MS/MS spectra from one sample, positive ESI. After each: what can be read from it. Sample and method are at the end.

dict(Spectrum="S1", SelectedIonMz=734.6292, ChargeState="1+", CollisionEnergy=30, MZ=[81.0700,95.0854,109.1011,123.1168,177.1653,207.1451,435.3453,437.3634,439.3796,475.3799,560.4851,587.5063,601.5180,615.5339], i=[67.8,55.0,27.9,37.3,24.1,24.9,100.0,86.5,44.3,38.1,27.9,27.6,28.1,27.7], assignment=["C6H9+","C7H11+","C8H13+","C9H15+","","","C27H47O4+","","","","","","C39H69O4+","C40H71O4+"])
Annotation: Ion formula C45H84NO6+; adduct and structure open. Class: Glycerolipids. Estimated probability 1.00. RT 1124 s.

dict(Spectrum="S2", SelectedIonMz=436.3421, ChargeState="1+", CollisionEnergy=30, MZ=[57.0698,59.0603,71.0854,74.0962,88.1119,97.0648,99.0435,113.1325,149.0231,167.0339], i=[9.7,3.9,17.9,4.3,4.6,2.7,3.8,2.6,100.0,21.8], assignment=["C4H9+","","C5H11+","","","","","","C8H5O3+","C8H7O4+"])
Annotation: Ion C26H46NO4+, likely [M+NH4]+ of C26H42O4; structure open. Class: Benzene and substituted derivatives. Estimated probability 0.97. RT 1127 s.

dict(Spectrum="S3", SelectedIonMz=682.5983, ChargeState="1+", CollisionEnergy=30, MZ=[81.0697,83.0855,95.0854,97.1010,99.0802,109.1009,111.1164,383.3141,397.3312,409.3331,423.3470,437.3632,549.4877,563.5020], i=[12.8,13.4,27.8,11.9,29.9,16.2,10.5,17.9,100.0,14.5,72.2,19.0,70.8,20.2], assignment=["C6H9+","C6H11+","C7H11+","C7H13+","C6H11O+","C8H13+","C8H15+","C23H43O4+","C24H45O4+","","C26H47O4+","","C35H65O4+","C36H67O4+"])
Annotation: Level 3: TG 38:1 | C41H76O6 | [M+NH4]+. Only the total of carbons and double bonds is known. RT 1119 s.

dict(Spectrum="S4", SelectedIonMz=334.1862, ChargeState="1+", CollisionEnergy=30, MZ=[97.0647,99.0436,101.0594,113.0595], i=[100.0,53.1,70.5,67.0], assignment=["C6H9O+","C5H7O2+","C5H9O2+","C6H9O2+"])
Annotation: Ion formula C15H28NO7+; adduct and structure open. Estimated probability 0.92. RT 1115 s.

dict(Spectrum="S5", SelectedIonMz=512.4157, ChargeState="1+", CollisionEnergy=30, MZ=[89.0597,133.0859,177.1140,327.2015], i=[100.0,83.8,39.0,36.4], assignment=["C4H9O2+","C6H13O3+","C11H15NO+•","C14H31O8+"])
Annotation: Ion formula C26H58NO8+; adduct and structure open. Class: Organooxygen compounds. Estimated probability 0.99. RT 1117 s.

dict(Spectrum="S6", SelectedIonMz=756.6710, ChargeState="1+", CollisionEnergy=30, MZ=[83.0490,83.0853,85.0646,85.1011,88.1119,95.0486,97.1012,111.1169,112.0747,113.0594,173.0807,179.1838,478.8799,663.9739], i=[22.8,4.5,14.0,2.8,5.0,12.8,6.9,6.3,2.3,100.0,38.9,2.2,2.4,2.4], assignment=["C5H7O+","C6H11+","C5H9O+","","","C6H7O+","C7H13+","C8H15+","","C6H9O2+","C8H13O4+","","",""])
Annotation: Tentative composition C45H90NO7+. Estimated probability 0.71. RT 1127 s.

dict(Spectrum="S7", SelectedIonMz=556.4422, ChargeState="1+", CollisionEnergy=30, MZ=[88.1119,89.0597,133.0859,224.9929,364.4346,371.2289], i=[42.3,100.0,81.0,17.9,13.4,15.9], assignment=["","C4H9O2+","C6H13O3+","","",""])
Annotation: Ion formula C28H62NO9+; adduct and structure open. Class: Organooxygen compounds. Estimated probability 1.00. RT 1120 s.

dict(Spectrum="S8", SelectedIonMz=464.3734, ChargeState="1+", CollisionEnergy=30, MZ=[74.0963,88.1120,102.1281,171.8205], i=[100.0,38.3,15.0,11.8], assignment=["C4H12N+","C5H14N+","C6H16N+",""])
Annotation: Ion formula C28H50NO4+; adduct and structure open. Estimated probability 0.98. RT 1118 s.

dict(Spectrum="S9", SelectedIonMz=288.2535, ChargeState="1+", CollisionEnergy=30, MZ=[69.0277,83.9290,88.0755,106.0861,227.2011,288.2516], i=[9.3,9.4,48.1,100.0,18.8,25.1], assignment=["","","C4H10NO+","C4H12NO2+","C14H27O2+ (C2H7NO lost)","precursor"])
Annotation: [M+H]+ of C16H33NO3: Lauryl diethanolamide, CCCCCCCCCCCC(=O)N(CCO)CCO, or an isomer much like it. Class: Fatty Acyls. Estimated probability 0.99. RT 1119 s.
Chance of each structure for C16H33NO3 [M+H]+: Lauryl diethanolamide, CCCCCCCCCCCC(=O)N(CCO)CCO: 16%; something else: 84%

dict(Spectrum="S10", SelectedIonMz=624.6290, ChargeState="1+", CollisionEnergy=30, MZ=[67.0194,95.0856,200.0374,259.7574,270.2803,288.2899,354.3740,420.1034,606.6187], i=[7.8,7.9,7.6,7.1,27.2,12.4,12.2,9.2,100.0], assignment=["","C7H11+","","","","C17H38NO2+","","","C40H80NO2+ (H2O lost)"])
Annotation: Ion C40H82NO3+, likely [M+H]+ of C40H81NO3; structure open. Class: Sphingolipids. Estimated probability 0.95. RT 1124 s.

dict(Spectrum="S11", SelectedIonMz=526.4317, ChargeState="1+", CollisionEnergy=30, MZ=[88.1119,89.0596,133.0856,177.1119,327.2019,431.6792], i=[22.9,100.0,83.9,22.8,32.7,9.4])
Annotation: Ion formula C27H60NO8+; adduct and structure open. Class: Organooxygen compounds. Estimated probability 0.99. RT 1119 s.

dict(Spectrum="S12", SelectedIonMz=436.3422, ChargeState="1+", CollisionEnergy=30, MZ=[57.0699,59.0604,71.0855,74.0963,88.1119,97.0645,99.0442,113.1322,123.0800,149.0232,167.0338], i=[9.3,3.5,14.7,6.4,7.3,3.8,3.7,2.5,2.1,100.0,22.9], assignment=["C4H9+","","C5H11+","","","","","","","C8H5O3+","C8H7O4+"])
Annotation: Ion C26H46NO4+, likely [M+NH4]+ of C26H42O4; structure open. Class: Benzene and substituted derivatives. Estimated probability 0.97. RT 1114 s.

dict(Spectrum="S13", SelectedIonMz=670.5980, ChargeState="1+", CollisionEnergy=30, MZ=[72.9729,95.0853,117.0587,156.8153,285.8115,411.3476,523.4698,626.9490], i=[15.5,43.9,17.3,16.2,15.5,100.0,44.5,16.4], assignment=["","C7H11+","","","","","C33H63O4+",""])
Annotation: Level 3: TG 37:0 | C40H76O6 | [M+NH4]+. RT 1118 s.

dict(Spectrum="S14", SelectedIonMz=478.3890, ChargeState="1+", CollisionEnergy=30, MZ=[59.0604,88.1119,239.9726], i=[2.2,100.0,2.1], assignment=["","C5H14N+",""])
Annotation: Ion formula C29H52NO4+; adduct and structure open. Class: Steroids and steroid derivatives. Estimated probability 0.93. RT 1117 s.

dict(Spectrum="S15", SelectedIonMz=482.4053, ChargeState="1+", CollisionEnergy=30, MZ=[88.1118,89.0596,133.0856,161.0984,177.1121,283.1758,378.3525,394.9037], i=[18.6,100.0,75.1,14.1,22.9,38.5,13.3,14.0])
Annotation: Ion C25H56NO7+, likely [M+NH4]+ of C25H52O7; structure open. Estimated probability 0.92. RT 1126 s.
Chance of each structure for C25H52O7 [M+NH4]+: CCCCCCCCCCCCCOCCOCCOCCOCCOCCOCCO: 28%; CCCCCCCCCCCC(C)OCCOCCOCCOCCOCCOCCO (in silico): 6%; something else: 66%

dict(Spectrum="S16", SelectedIonMz=682.5980, ChargeState="1+", CollisionEnergy=30, MZ=[81.0698,83.0855,95.0853,97.1010,109.1009,135.1169,250.2540,369.3006,383.3151,395.3173,397.3301,409.3305,423.3465,577.5186], i=[33.9,21.3,44.7,28.2,27.1,21.5,61.4,73.4,50.5,77.7,95.3,45.1,66.4,100.0], assignment=["C6H9+","C6H11+","C7H11+","C7H13+","C8H13+","C10H15+","","","C23H43O4+","","C24H45O4+","C25H45O4+","C26H47O4+","C37H69O4+"])
Annotation: Tentative composition C41H80NO6+. RT 1125 s.

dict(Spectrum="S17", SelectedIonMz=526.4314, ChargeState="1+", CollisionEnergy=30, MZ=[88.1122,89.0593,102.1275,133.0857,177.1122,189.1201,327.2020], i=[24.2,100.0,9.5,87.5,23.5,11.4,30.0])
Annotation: Ion formula C27H60NO8+; adduct and structure open. Class: Organooxygen compounds. Estimated probability 0.99. RT 1126 s.

dict(Spectrum="S18", SelectedIonMz=663.4538, ChargeState="1+", CollisionEnergy=30, MZ=[80.9911,250.2530,383.1339,439.2015,495.2657,496.2695,551.3287,607.3875,663.4634], i=[3.6,6.0,4.5,27.7,100.0,7.4,70.5,24.4,5.4], assignment=["","","","C26H32O4P+","C30H40O4P+","","C34H48O4P+","",""])
Annotation: Putatively Tris(2,4-di-tert-butylphenyl)phosphate (C42H63O4P, [M+H]+): CC(C)(C)c1ccc(OP(=O)(Oc2ccc(C(C)(C)C)cc2C(C)(C)C)Oc2ccc(C(C)(C)C)cc2C(C)(C)C)c(C(C)(C)C)c1. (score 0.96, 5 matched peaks). RT 1116 s.

dict(Spectrum="S19", SelectedIonMz=460.3633, ChargeState="1+", CollisionEnergy=30, MZ=[59.0603,60.0681,88.1120,102.1274,119.0855,123.0798,135.0820,159.0651,226.0862,307.2913,383.3172], i=[25.1,18.6,83.6,27.5,57.3,19.7,21.3,100.0,18.9,17.8,47.9], assignment=["","","","","C9H11+","C8H11O+","","C7H11O4+","","",""])
Annotation: Ion formula C25H50NO6+; adduct and structure open. Estimated probability 0.96. RT 1121 s.

dict(Spectrum="S20", SelectedIonMz=570.4575, ChargeState="1+", CollisionEnergy=30, MZ=[87.0447,88.1119,89.0597,113.0020,117.9018,133.0859,147.1601,177.1130,285.7473,371.2285], i=[12.8,20.4,98.1,12.9,12.2,100.0,13.7,30.6,11.8,16.0], assignment=["C4H7O2+","","C4H9O2+","","","C6H13O3+","","","",""])
Annotation: Ion formula C29H64NO9+; adduct and structure open. Estimated probability 0.97. RT 1118 s.

dict(Spectrum="S21", SelectedIonMz=720.6140, ChargeState="1+", CollisionEnergy=30, MZ=[81.0698,95.0854,97.1010,109.1014,121.1017,123.1168,395.3162,407.3158,419.3107,421.3314,423.3461,505.4242,601.5223,615.5355], i=[29.7,24.2,18.8,34.6,15.9,25.9,20.2,100.0,20.5,15.8,79.2,17.9,25.7,38.3], assignment=["C6H9+","C7H11+","C7H13+","C8H13+","C9H13+","C9H15+","","C25H43O4+","","C26H45O4+","C26H47O4+","C32H57O4+","C42H67NO+•","C43H69NO+•"])
Annotation: Ion formula C44H82NO6+; adduct and structure open. Class: Glycerolipids. Estimated probability 0.92. RT 1119 s.

dict(Spectrum="S22", SelectedIonMz=570.4576, ChargeState="1+", CollisionEnergy=30, MZ=[88.1122,89.0594,105.9816,133.0858,177.1124,221.0115,395.2401], i=[15.0,98.2,9.4,100.0,23.3,9.2,10.1], assignment=["","C4H9O2+","","C6H13O3+","C8H17O4+","",""])
Annotation: Ion C29H64NO9+, likely [M+NH4]+ of C29H60O9; structure open. Estimated probability 0.93. RT 1124 s.
Chance of each structure for C29H60O9 [M+NH4]+: CCCCCCCCCCCC(C)OCCOCCOCCOCCOCCOCCOCCOCCO: 26%; CCCCCCCCCCCCCOCCOCCOCCOCCOCCOCCOCCOCCO: 14%; CCCCCCCCCCC(CC)OCCOCCOCCOCCOCCOCCOCCOCCO (in silico): 4%; CCCCCCC(CCCCCC)OCCOCCOCCOCCOCCOCCOCCOCCO (in silico): 3%; something else: 53%

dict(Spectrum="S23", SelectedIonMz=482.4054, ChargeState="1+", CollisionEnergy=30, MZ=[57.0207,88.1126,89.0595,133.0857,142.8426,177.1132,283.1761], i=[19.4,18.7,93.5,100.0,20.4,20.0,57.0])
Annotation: Ion C25H56NO7+, likely [M+NH4]+ of C25H52O7; structure open. Class: Organooxygen compounds. Estimated probability 0.93. RT 1119 s.
Chance of each structure for C25H52O7 [M+NH4]+: CCCCCCCCCCCCCOCCOCCOCCOCCOCCOCCO: 28%; CCCCCCCCCCCC(C)OCCOCCOCCOCCOCCOCCO (in silico): 6%; something else: 66%

dict(Spectrum="S24", SelectedIonMz=460.3633, ChargeState="1+", CollisionEnergy=30, MZ=[59.0606,88.1120,102.1282,117.0165,119.0855,135.0799,154.0027,159.0658,326.3860,383.3145], i=[34.8,100.0,30.8,25.0,86.3,33.3,31.1,88.8,25.2,80.1], assignment=["","","","","C9H11+","C9H11O+","","C7H11O4+","","C23H43O4+ (C2H7NO2 lost)"])
Annotation: Ion formula C25H50NO6+; adduct and structure open. Estimated probability 0.96. RT 1115 s.

dict(Spectrum="S25", SelectedIonMz=512.4159, ChargeState="1+", CollisionEnergy=30, MZ=[62.9584,88.1122,89.0595,133.0857,177.1114,239.1476,298.8062,327.2024,366.9289], i=[17.6,50.6,100.0,87.4,27.6,20.6,16.4,38.3,16.9], assignment=["","","C4H9O2+","C6H13O3+","C8H17O4+","C10H23O6+","","",""])
Annotation: Ion formula C26H58NO8+; adduct and structure open. Estimated probability 0.99. RT 1123 s.

dict(Spectrum="S26", SelectedIonMz=694.5980, ChargeState="1+", CollisionEnergy=30, MZ=[81.0698,83.0855,85.0647,88.1120,95.0853,102.1275,109.1009,121.1009,135.1165,381.3002,395.3146,409.3313,410.3348,575.5034], i=[7.0,6.1,12.8,7.9,11.7,6.7,7.0,8.2,6.9,9.6,6.1,100.0,8.2,26.8], assignment=["C6H9+","C6H11+","C5H9O+","","C7H11+","","C8H13+","C9H13+","C10H15+","C23H41O4+","C24H43O4+","C25H45O4+","","C37H67O4+"])
Annotation: Ion formula C42H80NO6+; adduct and structure open. Class: Glycerolipids. Estimated probability 0.98. RT 1122 s.

dict(Spectrum="S27", SelectedIonMz=464.3733, ChargeState="1+", CollisionEnergy=30, MZ=[65.0088,74.0963,88.1119,102.1278], i=[11.7,100.0,36.6,17.8], assignment=["","C4H12N+","C5H14N+","C6H16N+"])
Annotation: Ion formula C28H50NO4+; adduct and structure open. Estimated probability 0.98. RT 1125 s.

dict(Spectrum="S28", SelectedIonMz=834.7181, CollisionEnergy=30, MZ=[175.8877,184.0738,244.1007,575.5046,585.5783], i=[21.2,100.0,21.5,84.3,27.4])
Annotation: Not annotated. RT 1123 s.

dict(Spectrum="S29", SelectedIonMz=556.4421, ChargeState="1+", CollisionEnergy=30, MZ=[88.1121,89.0597,133.0859,177.1122,467.8799,468.0391,521.9244], i=[42.2,100.0,85.8,26.6,15.2,14.8,16.4], assignment=["","C4H9O2+","C6H13O3+","C8H17O4+","","",""])
Annotation: Ion formula C28H62NO9+; adduct and structure open. Class: Organooxygen compounds. Estimated probability 1.00. RT 1126 s.

dict(Spectrum="S30", SelectedIonMz=708.6135, ChargeState="1+", CollisionEnergy=30, MZ=[81.0698,83.0854,85.0647,95.0853,97.1010,109.1009,123.1167,409.3313,411.3469,421.3313,423.3468,437.3625,575.5032,589.5189], i=[25.7,17.9,32.8,45.3,17.2,23.5,15.8,76.5,80.2,100.0,66.1,28.2,15.0,92.5], assignment=["C6H9+","C6H11+","C5H9O+","C7H11+","C7H13+","C8H13+","C9H15+","C25H45O4+","C25H47O4+","C26H45O4+","C26H47O4+","C27H49O4+","C37H67O4+","C38H69O4+"])
Annotation: Lipid: TG 40:2 (C43H78O6, [M+NH4]+). RT 1120 s.

dict(Spectrum="S31", SelectedIonMz=460.3634, ChargeState="1+", CollisionEnergy=30, MZ=[59.0603,88.1120,102.1280,119.0852,121.0806,159.0648,162.0607,169.0853,186.9532,305.9779,383.3155], i=[34.0,85.7,43.8,76.2,21.3,100.0,23.6,21.7,22.0,22.7,71.5], assignment=["","","","C9H11+","","C7H11O4+","","C9H13O3+","","","C23H43O4+ (C2H7NO2 lost)"])
Annotation: Ion formula C25H50NO6+; adduct and structure open. Estimated probability 0.96. RT 1127 s.

dict(Spectrum="S32", SelectedIonMz=636.6294, ChargeState="1+", CollisionEnergy=30, MZ=[88.1122,95.0853,196.1835,238.2527,250.2526,268.2636,270.2784,618.6166,636.6287], i=[8.3,9.4,7.3,8.2,100.0,9.0,20.7,20.8,90.5], assignment=["C5H14N+","C7H11+","","C16H32N+","C17H32N+","C17H34NO+","C17H36NO+","C41H80NO2+ (H2O lost)","precursor"])
Annotation: Ion formula C41H82NO3+; adduct and structure open. Class: Sphingolipids. Estimated probability 1.00. RT 1119 s.

dict(Spectrum="S33", SelectedIonMz=618.6180, ChargeState="1+", CollisionEnergy=30, MZ=[238.2527,250.2529,251.2580,268.2634,368.3877,600.6076,618.6216], i=[23.7,100.0,3.4,16.1,2.0,2.1,4.4], assignment=["C16H32N+","C17H32N+","","C17H34NO+","","","precursor"])
Annotation: Ion formula C41H80NO2+; adduct and structure open. Estimated probability 1.00. RT 1115 s.

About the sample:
Source: Caenorhabditis elegans
MS platform: Thermo Orbitrap ID-X Tribrid
Material: whole worms (day 1 adults)
Method: positive mode lipidomics, C18
Time: day 1 adult
Genotype: wild type
Medium: NGM plates with OP50, 51 mM NaCl
Sample: sample source: C.Elegans tissue
Title: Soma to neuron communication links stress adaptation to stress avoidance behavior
